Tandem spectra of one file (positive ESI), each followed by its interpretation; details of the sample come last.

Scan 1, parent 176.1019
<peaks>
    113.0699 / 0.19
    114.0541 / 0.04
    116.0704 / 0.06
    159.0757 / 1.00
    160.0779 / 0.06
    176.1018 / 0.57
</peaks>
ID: C6H13N3O3, seen as [M+H]+. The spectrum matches Citrulline, NC(=O)NCCCC(N)C(=O)O (MSI level 2). No standard was run, so an isomer is possible. Belongs to Organic acids and derivatives / Carboxylic acids and derivatives. tR 19 s.
Peak formulas, by exact mass: 113.0699 C5H9N2O+ (CH5NO2 lost) | 114.0541 C5H8NO2+ (CH6N2O lost) | 116.0704 C5H10NO2+ (CH4N2O lost) | 159.0757 C6H11N2O3+ (NH3 lost) | 176.1018 precursor

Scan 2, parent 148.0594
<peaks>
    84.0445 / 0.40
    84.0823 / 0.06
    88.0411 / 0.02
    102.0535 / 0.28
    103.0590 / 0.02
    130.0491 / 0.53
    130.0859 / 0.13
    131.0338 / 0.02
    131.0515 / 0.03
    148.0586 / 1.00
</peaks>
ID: C5H9NO4, seen as [M+H]+. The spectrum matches glutamic acid, NC(CCC(=O)O)C(=O)O (MSI level 2). A positional isomer or stereoisomer could give the same spectrum. Class: Carboxylic acids and derivatives. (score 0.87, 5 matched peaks). tR 20 s.
Peak formulas, by exact mass: 84.0445 C4H6NO+ (CH2O2 + H2O lost) | 102.0535 C4H8NO2+ (CH2O2 lost) | 130.0491 C5H8NO3+ (H2O lost) | 131.0338 C5H7O4+ (NH3 lost) | 148.0586 precursor

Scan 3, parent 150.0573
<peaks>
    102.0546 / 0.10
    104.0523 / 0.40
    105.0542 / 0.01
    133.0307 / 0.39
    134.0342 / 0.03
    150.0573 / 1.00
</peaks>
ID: Ion formula C5H12NO2S+; adduct and structure open. Class: Carboxylic acids and derivatives. (p = 1.00). tR 23 s.
Peak formulas, by exact mass: 102.0546 C4H8NO2+ (CH4S lost) | 104.0523 C4H10NS+ (CH2O2 lost) | 133.0307 C5H9O2S+ (NH3 lost) | 150.0573 precursor

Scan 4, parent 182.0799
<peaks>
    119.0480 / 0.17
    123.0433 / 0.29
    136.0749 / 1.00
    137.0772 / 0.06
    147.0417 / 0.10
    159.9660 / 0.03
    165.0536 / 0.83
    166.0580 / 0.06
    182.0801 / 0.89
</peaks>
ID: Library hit: Tyrosine; C9H11NO3; [M+H]+; NC(Cc1ccc(O)cc1)C(=O)O. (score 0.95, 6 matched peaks). tR 24 s.
Peak formulas, by exact mass: 119.0480 C8H7O+ (CH5NO2 lost) | 123.0433 C7H7O2+ (C2H5NO lost) | 136.0749 C8H10NO+ (CH2O2 lost) | 165.0536 C9H9O3+ (NH3 lost) | 182.0801 precursor

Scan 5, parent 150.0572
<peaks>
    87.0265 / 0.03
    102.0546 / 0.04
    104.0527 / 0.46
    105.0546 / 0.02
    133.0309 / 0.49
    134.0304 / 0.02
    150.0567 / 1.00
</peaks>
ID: Best structure, with high confidence: Methionine, CSCCC(N)C(=O)O (C5H11NO2S, [M+H]+). Class: Carboxylic acids and derivatives. (p = 0.91). tR 24 s.
Peak formulas, by exact mass: 87.0265 C4H7S+ (CH5NO2 lost) | 102.0546 C4H8NO2+ (CH4S lost) | 104.0527 C4H10NS+ (CH2O2 lost) | 133.0309 C5H9O2S+ (NH3 lost) | 150.0567 precursor
Chance of each structure for C5H11NO2S [M+H]+: 0.91 Methionine, CSCCC(N)C(=O)O | 0.09 something else

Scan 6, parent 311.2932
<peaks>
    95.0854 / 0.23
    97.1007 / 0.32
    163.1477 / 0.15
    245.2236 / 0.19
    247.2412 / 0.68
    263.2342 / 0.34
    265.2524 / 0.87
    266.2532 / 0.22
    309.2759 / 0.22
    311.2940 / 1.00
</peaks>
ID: Lipid FA 18:1 ethyl ester (C20H38O2, [M+H]+); chains and positions are not fixed. (p = 0.90). tR 25 s.
Peak formulas, by exact mass: 95.0854 C7H11+ | 97.1007 C7H13+ | 163.1477 C12H19+ | 245.2236 C18H29+ (C2H10O2 lost) | 247.2412 C18H31+ (C2H8O2 lost) | 263.2342 C18H31O+ (C2H8O lost) | 265.2524 C18H33O+ (C2H6O lost) | 311.2940 precursor

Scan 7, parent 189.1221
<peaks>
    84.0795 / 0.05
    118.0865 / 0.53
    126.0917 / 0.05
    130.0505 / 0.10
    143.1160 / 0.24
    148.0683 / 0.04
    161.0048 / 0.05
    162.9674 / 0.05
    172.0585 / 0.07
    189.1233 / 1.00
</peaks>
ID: C8H17N2O3+; most likely C8H16N2O3 as [M+H]+. No structure assigned. Class: Carboxylic acids and derivatives. (p = 0.94). tR 25 s.
Peak formulas, by exact mass: 84.0795 C5H10N+ | 118.0865 C5H12NO2+ (C3H5NO lost) | 126.0917 C7H12NO+ (CH5NO2 lost) | 130.0505 C5H8NO3+ (C3H9N lost) | 143.1160 C7H15N2O+ (CH2O2 lost) | 189.1233 precursor

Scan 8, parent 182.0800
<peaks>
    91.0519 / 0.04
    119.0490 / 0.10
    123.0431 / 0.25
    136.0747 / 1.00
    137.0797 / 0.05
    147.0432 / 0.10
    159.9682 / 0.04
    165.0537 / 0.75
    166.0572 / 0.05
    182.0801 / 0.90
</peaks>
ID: [M+H]+ of Tyrosine (C9H11NO3); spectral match. NC(Cc1ccc(O)cc1)C(=O)O A positional isomer or stereoisomer could give the same spectrum. Compound class: Organic acids and derivatives > Carboxylic acids and derivatives. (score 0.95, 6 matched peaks). tR 25 s.
Peak formulas, by exact mass: 119.0490 C8H7O+ (CH5NO2 lost) | 123.0431 C7H7O2+ (C2H5NO lost) | 136.0747 C8H10NO+ (CH2O2 lost) | 147.0432 C9H7O2+ (H2O + NH3 lost) | 165.0537 C9H9O3+ (NH3 lost) | 182.0801 precursor

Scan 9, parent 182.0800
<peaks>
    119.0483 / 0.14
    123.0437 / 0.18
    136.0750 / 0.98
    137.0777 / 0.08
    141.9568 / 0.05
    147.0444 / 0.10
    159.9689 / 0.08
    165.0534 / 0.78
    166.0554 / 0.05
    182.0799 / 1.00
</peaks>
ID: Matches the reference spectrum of Tyrosine. Formula C9H11NO3, ion [M+H]+, structure NC(Cc1ccc(O)cc1)C(=O)O. Isomers are not excluded. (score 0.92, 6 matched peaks). tR 27 s.
Peak formulas, by exact mass: 119.0483 C8H7O+ (CH5NO2 lost) | 123.0437 C7H7O2+ (C2H5NO lost) | 136.0750 C8H10NO+ (CH2O2 lost) | 147.0444 C9H7O2+ (H2O + NH3 lost) | 165.0534 C9H9O3+ (NH3 lost) | 182.0799 precursor

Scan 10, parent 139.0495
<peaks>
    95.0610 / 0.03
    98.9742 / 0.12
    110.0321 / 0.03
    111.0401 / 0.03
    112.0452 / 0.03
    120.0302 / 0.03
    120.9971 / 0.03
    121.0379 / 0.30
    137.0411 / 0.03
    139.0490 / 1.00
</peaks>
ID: C6H7N2O2+; most likely C6H6N2O2 as [M+H]+. No structure assigned. (p = 0.92). tR 29 s.
Peak formulas, by exact mass: 95.0610 C5H7N2+ (CO2 lost) | 121.0379 C6H5N2O+ (H2O lost) | 139.0490 precursor
Chance of each structure for C6H6N2O2 [M+H]+: 0.29 Urocanic acid, O=C(O)C=Cc1cnc[nH]1 | 0.12 2-aminonicotinic acid, Nc1ncccc1C(=O)O | 0.08 Nicoxamat, O=C(NO)c1cccnc1 | 0.51 something else

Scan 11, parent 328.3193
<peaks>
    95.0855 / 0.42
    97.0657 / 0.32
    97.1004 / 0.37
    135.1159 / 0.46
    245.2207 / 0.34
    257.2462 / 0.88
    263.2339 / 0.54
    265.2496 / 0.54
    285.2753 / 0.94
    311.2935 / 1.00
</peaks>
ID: Ion formula C20H42NO2+; adduct and structure open. (p = 0.94). tR 34 s.
Peak formulas, by exact mass: 95.0855 C7H11+ | 97.0657 C6H9O+ | 97.1004 C7H13+ | 135.1159 C10H15+ | 257.2462 C16H33O2+ (C4H9N lost) | 265.2496 C18H33O+ (C2H9NO lost) | 285.2753 C18H37O2+ (C2H5N lost) | 311.2935 C20H39O2+ (NH3 lost)

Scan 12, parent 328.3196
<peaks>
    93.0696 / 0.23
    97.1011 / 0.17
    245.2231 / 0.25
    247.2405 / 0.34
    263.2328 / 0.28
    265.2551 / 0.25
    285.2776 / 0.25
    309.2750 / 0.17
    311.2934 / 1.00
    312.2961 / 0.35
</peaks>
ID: Ion formula C20H42NO2+; adduct and structure open. (p = 0.97). tR 40 s.
Peak formulas, by exact mass: 93.0696 C7H9+ | 97.1011 C7H13+ | 247.2405 C18H31+ (C2H11NO2 lost) | 285.2776 C18H37O2+ (C2H5N lost) | 311.2934 C20H39O2+ (NH3 lost)

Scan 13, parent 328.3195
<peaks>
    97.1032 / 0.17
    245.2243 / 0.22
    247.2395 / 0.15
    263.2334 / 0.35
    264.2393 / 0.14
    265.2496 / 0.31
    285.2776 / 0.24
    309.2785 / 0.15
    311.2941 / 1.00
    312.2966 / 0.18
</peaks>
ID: Ion formula C20H42NO2+; adduct and structure open. (p = 0.98). tR 42 s.
Peak formulas, by exact mass: 247.2395 C18H31+ (C2H11NO2 lost) | 265.2496 C18H33O+ (C2H9NO lost) | 285.2776 C18H37O2+ (C2H5N lost) | 311.2941 C20H39O2+ (NH3 lost)

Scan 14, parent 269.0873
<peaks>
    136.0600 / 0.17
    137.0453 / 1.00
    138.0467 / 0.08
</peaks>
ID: Best structure, with high confidence: Inosine, O=c1nc[nH]c2c1ncn2C1OC(CO)C(O)C1O (C10H12N4O5, [M+H]+). (p = 0.91). tR 48 s.
Peak formulas, by exact mass: 136.0600 C4H10NO4+ | 137.0453 C5H5N4O+
Chance of each structure for C10H12N4O5 [M+H]+: 0.91 Inosine, O=c1nc[nH]c2c1ncn2C1OC(CO)C(O)C1O | 0.09 something else

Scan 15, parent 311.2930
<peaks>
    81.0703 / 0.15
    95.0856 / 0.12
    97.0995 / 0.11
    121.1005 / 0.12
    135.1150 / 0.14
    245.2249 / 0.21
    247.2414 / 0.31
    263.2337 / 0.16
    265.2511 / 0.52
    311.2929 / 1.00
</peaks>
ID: C20H38O2, [M+H]+: FA 18:1 ethyl ester or an isomer (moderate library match). Compound class: fatty acid ester. tR 60 s.
Peak formulas, by exact mass: 81.0703 C6H9+ | 95.0856 C7H11+ | 97.0995 C7H13+ | 121.1005 C9H13+ | 135.1150 C10H15+ | 247.2414 C18H31+ (C2H8O2 lost) | 265.2511 C18H33O+ (C2H6O lost) | 311.2929 precursor

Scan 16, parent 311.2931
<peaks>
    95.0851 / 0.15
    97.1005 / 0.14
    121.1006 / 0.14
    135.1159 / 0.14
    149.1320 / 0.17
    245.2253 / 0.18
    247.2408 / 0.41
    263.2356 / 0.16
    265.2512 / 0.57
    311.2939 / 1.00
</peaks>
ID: Tentative: FA 18:1 ethyl ester (C20H38O2, [M+H]+). Double-bond position and branching are not determined. tR 61 s.
Peak formulas, by exact mass: 95.0851 C7H11+ | 97.1005 C7H13+ | 121.1006 C9H13+ | 135.1159 C10H15+ | 149.1320 C11H17+ | 247.2408 C18H31+ (C2H8O2 lost) | 265.2512 C18H33O+ (C2H6O lost) | 311.2939 precursor

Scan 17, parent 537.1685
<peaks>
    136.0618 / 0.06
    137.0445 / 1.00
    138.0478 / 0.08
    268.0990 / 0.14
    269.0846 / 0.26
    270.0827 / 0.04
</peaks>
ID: Ion formula C20H25N8O10+; adduct and structure open. Class: Purine nucleosides. (p = 0.91). tR 62 s.
Peak formulas, by exact mass: 136.0618 C5H6N5+
Chance of each structure for C10H12N4O5 [2M+H]+: 0.30 Inosine, O=c1nc[nH]c2c1ncn2C1OC(CO)C(O)C1O | 0.70 something else

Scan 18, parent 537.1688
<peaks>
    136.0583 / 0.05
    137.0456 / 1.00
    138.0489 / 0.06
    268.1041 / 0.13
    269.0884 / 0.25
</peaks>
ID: Ion formula C20H25N8O10+; adduct and structure open. Class: Purine nucleosides. (p = 0.91). tR 63 s.
Peak formulas, by exact mass: 137.0456 C5H5N4O+
Chance of each structure for C10H12N4O5 [2M+H]+: 0.30 Inosine, O=c1nc[nH]c2c1ncn2C1OC(CO)C(O)C1O | 0.70 something else

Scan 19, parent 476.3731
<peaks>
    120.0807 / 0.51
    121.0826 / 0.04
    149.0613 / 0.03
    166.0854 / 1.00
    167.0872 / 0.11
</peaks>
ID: Ion formula C29H50NO4+; adduct and structure open. Class: Carboxylic acids and derivatives. (p = 0.98). tR 70 s.
Peak formulas, by exact mass: 120.0807 C8H10N+ | 166.0854 C9H12NO2+

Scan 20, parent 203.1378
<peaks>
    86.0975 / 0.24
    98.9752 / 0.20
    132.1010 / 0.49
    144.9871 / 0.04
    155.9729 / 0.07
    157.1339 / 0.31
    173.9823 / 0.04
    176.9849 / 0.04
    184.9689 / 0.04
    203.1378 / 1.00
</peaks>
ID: C9H19N2O3+; most likely C9H18N2O3 as [M+H]+. No structure assigned. Class: Carboxylic acids and derivatives. (p = 0.97). tR 75 s.
Peak formulas, by exact mass: 132.1010 C6H14NO2+ (C3H5NO lost) | 157.1339 C8H17N2O+ (CH2O2 lost) | 203.1378 precursor
Chance of each structure for C9H18N2O3 [M+H]+: 0.33 Ala-Ile, CCC(C)C(NC(=O)C(C)N)C(=O)O | 0.23 Ala-Leu, CC(C)CC(NC(=O)C(C)N)C(=O)O | 0.44 something else

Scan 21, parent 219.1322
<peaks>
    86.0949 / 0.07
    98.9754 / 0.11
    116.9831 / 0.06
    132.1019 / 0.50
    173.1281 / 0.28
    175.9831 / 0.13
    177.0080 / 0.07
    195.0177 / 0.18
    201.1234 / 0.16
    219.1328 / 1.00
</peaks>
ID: C9H19N2O4+; most likely C9H18N2O4 as [M+H]+. No structure assigned. Class: Carboxylic acids and derivatives. (p = 0.95). tR 78 s.
Peak formulas, by exact mass: 86.0949 C5H12N+ | 132.1019 C6H14NO2+ (C3H5NO2 lost) | 173.1281 C8H17N2O2+ (CH2O2 lost) | 201.1234 C9H17N2O3+ (H2O lost) | 219.1328 precursor
Chance of each structure for C9H18N2O4 [M+H]+: 0.33 Serylleucine, CC(C)CC(NC(=O)C(N)CO)C(=O)O | 0.09 Ser-Ile, CCC(C)C(NC(=O)C(N)CO)C(=O)O | 0.58 something else

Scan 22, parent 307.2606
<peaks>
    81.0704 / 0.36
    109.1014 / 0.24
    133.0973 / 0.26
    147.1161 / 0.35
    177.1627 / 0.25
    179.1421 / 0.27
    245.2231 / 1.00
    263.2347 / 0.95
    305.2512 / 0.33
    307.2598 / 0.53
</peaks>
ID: Ion formula C20H35O2+; adduct and structure open. Class: Fatty Acyls. (p = 0.99). tR 81 s.
Peak formulas, by exact mass: 81.0704 C6H9+ | 109.1014 C8H13+ | 147.1161 C11H15+ | 177.1627 C13H21+ | 179.1421 C12H19O+ | 245.2231 C18H29+ (C2H6O2 lost) | 263.2347 C18H31O+ (C2H4O lost) | 307.2598 precursor

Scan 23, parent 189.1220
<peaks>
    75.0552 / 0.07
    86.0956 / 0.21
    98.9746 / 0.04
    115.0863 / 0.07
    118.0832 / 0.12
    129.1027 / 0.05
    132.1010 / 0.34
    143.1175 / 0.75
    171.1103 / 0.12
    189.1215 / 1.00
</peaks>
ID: C8H17N2O3+; most likely C8H16N2O3 as [M+H]+. No structure assigned. Class: Carboxylic acids and derivatives. (p = 0.96). tR 83 s.
Peak formulas, by exact mass: 75.0552 C2H7N2O+ | 86.0956 C5H12N+ | 115.0863 C5H11N2O+ (C3H6O2 lost) | 129.1027 C6H13N2O+ (C2H4O2 lost) | 132.1010 C6H14NO2+ (C2H3NO lost) | 143.1175 C7H15N2O+ (CH2O2 lost) | 189.1215 precursor
Chance of each structure for C8H16N2O3 [M+H]+: 0.17 Gly-Ile, CCC(C)C(NC(=O)CN)C(=O)O | 0.83 something else

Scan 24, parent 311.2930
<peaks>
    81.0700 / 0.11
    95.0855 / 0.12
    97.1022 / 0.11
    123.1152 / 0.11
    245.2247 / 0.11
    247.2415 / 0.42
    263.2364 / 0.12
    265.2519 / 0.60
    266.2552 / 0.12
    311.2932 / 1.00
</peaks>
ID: C20H39O2+; most likely C20H38O2 as [M+H]+. No structure assigned. Class: Fatty Acyls. (p = 0.96). tR 91 s.
Peak formulas, by exact mass: 81.0700 C6H9+ | 95.0855 C7H11+ | 123.1152 C9H15+ | 245.2247 C18H29+ (C2H10O2 lost) | 247.2415 C18H31+ (C2H8O2 lost) | 263.2364 C18H31O+ (C2H8O lost) | 265.2519 C18H33O+ (C2H6O lost) | 311.2932 precursor

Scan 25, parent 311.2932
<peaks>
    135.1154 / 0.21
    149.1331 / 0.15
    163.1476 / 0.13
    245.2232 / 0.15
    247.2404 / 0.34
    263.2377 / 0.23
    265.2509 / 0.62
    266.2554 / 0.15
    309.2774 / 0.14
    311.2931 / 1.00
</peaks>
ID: Lipid FA 18:1 ethyl ester (C20H38O2, [M+H]+); chains and positions are not fixed. (p = 0.91). tR 92 s.
Peak formulas, by exact mass: 135.1154 C10H15+ | 163.1476 C12H19+ | 245.2232 C18H29+ (C2H10O2 lost) | 247.2404 C18H31+ (C2H8O2 lost) | 263.2377 C18H31O+ (C2H8O lost) | 265.2509 C18H33O+ (C2H6O lost) | 311.2931 precursor

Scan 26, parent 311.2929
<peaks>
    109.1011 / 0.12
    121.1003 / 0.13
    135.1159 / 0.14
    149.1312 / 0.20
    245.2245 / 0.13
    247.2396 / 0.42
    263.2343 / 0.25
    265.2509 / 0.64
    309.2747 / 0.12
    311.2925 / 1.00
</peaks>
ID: Level 3: C20H38O2 | [M+H]+ | FA 18:1 ethyl ester or isomer. The chain is known only by its carbons and double bonds. (fatty acid ester). tR 93 s.
Peak formulas, by exact mass: 109.1011 C8H13+ | 121.1003 C9H13+ | 135.1159 C10H15+ | 149.1312 C11H17+ | 247.2396 C18H31+ (C2H8O2 lost) | 265.2509 C18H33O+ (C2H6O lost) | 311.2925 precursor

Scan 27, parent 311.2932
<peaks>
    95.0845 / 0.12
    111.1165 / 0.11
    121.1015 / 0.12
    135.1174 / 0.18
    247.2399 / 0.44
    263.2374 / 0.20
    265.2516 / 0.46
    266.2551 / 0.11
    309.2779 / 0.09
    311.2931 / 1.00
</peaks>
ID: [M+H]+ of C20H38O2. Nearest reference: FA 18:1 ethyl ester; the fit is partial. tR 94 s.
Peak formulas, by exact mass: 95.0845 C7H11+ | 111.1165 C8H15+ | 121.1015 C9H13+ | 135.1174 C10H15+ | 247.2399 C18H31+ (C2H8O2 lost) | 265.2516 C18H33O+ (C2H6O lost) | 311.2931 precursor

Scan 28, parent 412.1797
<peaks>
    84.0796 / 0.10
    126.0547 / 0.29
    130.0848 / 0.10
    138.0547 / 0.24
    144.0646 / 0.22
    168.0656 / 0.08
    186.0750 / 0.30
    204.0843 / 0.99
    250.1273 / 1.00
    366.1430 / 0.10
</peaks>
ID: C16H30NO11+; most likely C16H29NO11 as [M+H]+. No structure assigned. Class: Organooxygen compounds. (p = 0.95). tR 98 s.
Peak formulas, by exact mass: 84.0796 C5H10N+ | 126.0547 C6H8NO2+ | 130.0848 C6H12NO2+ | 138.0547 C7H8NO2+ | 144.0646 C6H10NO3+ | 168.0656 C8H10NO3+ | 186.0750 C8H12NO4+ | 204.0843 C8H14NO5+ | 250.1273 C10H20NO6+
Chance of each structure for C16H29NO11 [M+H]+: 0.16 CCOC1OC(CO)C(O)C(OC2OC(CO)C(O)C(O)C2O)C1NC(C)=O (in silico) | 0.03 CCOC1OC(CO)C(O)C(OC2OC(CO)C(O)C(O)C2NC(C)=O)C1O | 0.81 something else

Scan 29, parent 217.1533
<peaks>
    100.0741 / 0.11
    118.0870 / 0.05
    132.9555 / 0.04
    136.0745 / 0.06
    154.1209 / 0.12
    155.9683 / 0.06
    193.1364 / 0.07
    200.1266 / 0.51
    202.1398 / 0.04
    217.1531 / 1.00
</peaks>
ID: C10H21N2O3+; most likely C10H20N2O3 as [M+H]+. No structure assigned. (p = 0.95). tR 99 s.
Peak formulas, by exact mass: 100.0741 C5H10NO+ | 118.0870 C5H12NO2+ (C5H9NO lost) | 136.0745 C8H10NO+ (C2H11NO2 lost) | 154.1209 C9H16NO+ (CH5NO2 lost) | 200.1266 C10H18NO3+ (NH3 lost) | 217.1531 precursor
Chance of each structure for C10H20N2O3 [M+H]+: 0.18 2-(5-aminopentanoylamino)-3-methylbutanoic acid, CC(C)C(NC(=O)CCCCN)C(=O)O | 0.82 something else

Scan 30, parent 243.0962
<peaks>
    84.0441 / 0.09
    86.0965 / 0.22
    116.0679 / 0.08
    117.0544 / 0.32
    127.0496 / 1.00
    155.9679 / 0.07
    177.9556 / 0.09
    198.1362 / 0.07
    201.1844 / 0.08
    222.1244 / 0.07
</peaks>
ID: C10H15N2O5+; most likely C10H14N2O5 as [M+H]+. No structure assigned. (p = 0.90). tR 101 s.
Peak formulas, by exact mass: 84.0441 C4H6NO+ | 86.0965 C5H12N+ | 117.0544 C5H9O3+ | 127.0496 C5H7N2O2+
Chance of each structure for C10H14N2O5 [M+H]+: 0.10 Thymidine, Cc1cn(C2CC(O)C(CO)O2)c(=O)[nH]c1=O | 0.90 something else

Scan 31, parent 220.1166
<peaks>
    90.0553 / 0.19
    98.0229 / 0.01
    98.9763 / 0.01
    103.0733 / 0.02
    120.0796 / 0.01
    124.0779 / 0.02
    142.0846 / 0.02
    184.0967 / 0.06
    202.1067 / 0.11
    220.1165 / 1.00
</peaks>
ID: Formula C9H17NO5, ion [M+H]+. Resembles pantothenic acid (CC(C)(CO)C(O)C(=O)NCCC(=O)O) but not peak for peak; possibly an isomer. tR 105 s.
Peak formulas, by exact mass: 90.0553 C3H8NO2+ | 98.0229 C4H4NO2+ | 142.0846 C7H12NO2+ (C2H6O3 lost) | 184.0967 C9H14NO3+ (2 H2O lost) | 202.1067 C9H16NO4+ (H2O lost) | 220.1165 precursor

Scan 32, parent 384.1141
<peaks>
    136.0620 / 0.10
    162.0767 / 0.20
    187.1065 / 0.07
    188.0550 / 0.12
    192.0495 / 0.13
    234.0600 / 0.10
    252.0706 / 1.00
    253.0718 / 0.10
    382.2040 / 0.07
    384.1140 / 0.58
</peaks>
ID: Tentative: S-N6-succinyladenosine (C14H17N5O8, [M+H]+), O=C(O)CC(Nc1ncnc2c1ncn2C1OC(CO)C(O)C1O)C(=O)O, or a close isomer. Belongs to Purine nucleosides. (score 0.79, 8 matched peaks). tR 109 s.
Peak formulas, by exact mass: 136.0620 C5H6N5+ | 162.0767 C7H8N5+ | 384.1140 precursor

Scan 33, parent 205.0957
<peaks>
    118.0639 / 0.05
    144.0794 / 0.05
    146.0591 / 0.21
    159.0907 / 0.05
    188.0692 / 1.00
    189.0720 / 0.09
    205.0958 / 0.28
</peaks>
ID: Tryptophan, C11H12N2O2, [M+H]+, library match (level 2). SMILES NC(Cc1c[nH]c2ccccc12)C(=O)O The spectrum does not separate it from O=C(O)CNCc1c[nH]c2ccccc12. (Organoheterocyclic compounds / Indoles and derivatives). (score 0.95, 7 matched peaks). tR 111 s.
Peak formulas, by exact mass: 118.0639 C8H8N+ (C3H5NO2 lost) | 144.0794 C10H10N+ (CH3NO2 lost) | 146.0591 C9H8NO+ (C2H5NO lost) | 159.0907 C10H11N2+ (CH2O2 lost) | 188.0692 C11H10NO2+ (NH3 lost) | 205.0958 precursor

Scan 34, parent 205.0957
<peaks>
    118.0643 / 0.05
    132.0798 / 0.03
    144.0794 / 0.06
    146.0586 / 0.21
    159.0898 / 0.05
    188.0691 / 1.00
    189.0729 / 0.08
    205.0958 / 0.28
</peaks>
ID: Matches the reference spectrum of Tryptophan. Formula C11H12N2O2, ion [M+H]+, structure NC(Cc1c[nH]c2ccccc12)C(=O)O. The isomer O=C(O)CNCc1c[nH]c2ccccc12 fits about as well. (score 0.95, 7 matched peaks). tR 112 s.
Peak formulas, by exact mass: 118.0643 C8H8N+ (C3H5NO2 lost) | 132.0798 C9H10N+ (C2H3NO2 lost) | 144.0794 C10H10N+ (CH3NO2 lost) | 146.0586 C9H8NO+ (C2H5NO lost) | 159.0898 C10H11N2+ (CH2O2 lost) | 188.0691 C11H10NO2+ (NH3 lost) | 205.0958 precursor

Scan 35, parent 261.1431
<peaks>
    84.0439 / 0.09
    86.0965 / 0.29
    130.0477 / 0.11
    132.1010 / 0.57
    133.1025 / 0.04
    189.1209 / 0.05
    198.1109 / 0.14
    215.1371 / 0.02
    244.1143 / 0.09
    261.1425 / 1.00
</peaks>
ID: C11H20N2O5, [M+H]+: gamma-Glutamylleucine or an isomer (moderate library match). CC(C)CC(N=C(O)CCC(N)C(=O)O)C(=O)O. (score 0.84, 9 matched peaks). tR 114 s.
Peak formulas, by exact mass: 84.0439 C4H6NO+ | 86.0965 C5H12N+ | 132.1010 C6H14NO2+ | 198.1109 C10H16NO3+ (CH5NO2 lost) | 261.1425 precursor

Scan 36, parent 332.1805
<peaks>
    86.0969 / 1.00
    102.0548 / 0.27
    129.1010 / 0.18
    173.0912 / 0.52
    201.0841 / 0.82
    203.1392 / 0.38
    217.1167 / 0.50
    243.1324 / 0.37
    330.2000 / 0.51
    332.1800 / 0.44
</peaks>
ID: C14H26N3O6+; most likely C14H25N3O6 as [M+H]+. No structure assigned. (p = 0.94). tR 115 s.
Peak formulas, by exact mass: 86.0969 C5H12N+ | 102.0548 C4H8NO2+ | 129.1010 C6H13N2O+ | 173.0912 C7H13N2O3+ | 203.1392 C9H19N2O3+ | 217.1167 C9H17N2O4+ | 243.1324 C11H19N2O4+ (C3H7NO2 lost) | 332.1800 precursor
Chance of each structure for C14H25N3O6 [M+H]+: 0.07 Glu-Ala-Leu, CC(C)CC(NC(=O)C(C)NC(=O)C(N)CCC(=O)O)C(=O)O | 0.04 Glu-Ala-Ile, CCC(C)C(NC(=O)C(C)NC(=O)C(N)CCC(=O)O)C(=O)O | 0.89 something else

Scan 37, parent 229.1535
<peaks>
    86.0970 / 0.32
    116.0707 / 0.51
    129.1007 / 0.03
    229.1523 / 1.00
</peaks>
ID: C11H21N2O3+; most likely C11H20N2O3 as [M+H]+. No structure assigned. (p = 0.96). tR 116 s.
Peak formulas, by exact mass: 86.0970 C5H12N+ | 116.0707 C5H10NO2+ | 129.1007 C6H13N2O+ | 229.1523 precursor
Chance of each structure for C11H20N2O3 [M+H]+: 0.18 H-Ile-Pro-OH, CCC(C)C(N)C(=O)N1CCCC1C(=O)O | 0.14 Leucylproline, CC(C)CC(N)C(=O)N1CCCC1C(=O)O | 0.68 something else

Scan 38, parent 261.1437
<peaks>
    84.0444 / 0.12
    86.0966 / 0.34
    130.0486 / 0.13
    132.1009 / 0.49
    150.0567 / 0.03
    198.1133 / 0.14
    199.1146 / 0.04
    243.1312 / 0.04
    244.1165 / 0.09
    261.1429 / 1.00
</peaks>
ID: [M+H]+ of C11H20N2O5. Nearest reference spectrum gamma-Glutamylleucine, C(=O)(O)C(N)CCC(O)=NC(CC(C)C)C(=O)O; the fit is partial, so an isomer is as likely. tR 116 s.
Peak formulas, by exact mass: 84.0444 C4H6NO+ | 86.0966 C5H12N+ | 130.0486 C5H8NO3+ | 132.1009 C6H14NO2+ | 243.1312 C11H19N2O4+ (H2O lost) | 244.1165 C11H18NO5+ (NH3 lost) | 261.1429 precursor

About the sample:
Organism: Mus musculus
Mass spectrometer: maXis
Preparation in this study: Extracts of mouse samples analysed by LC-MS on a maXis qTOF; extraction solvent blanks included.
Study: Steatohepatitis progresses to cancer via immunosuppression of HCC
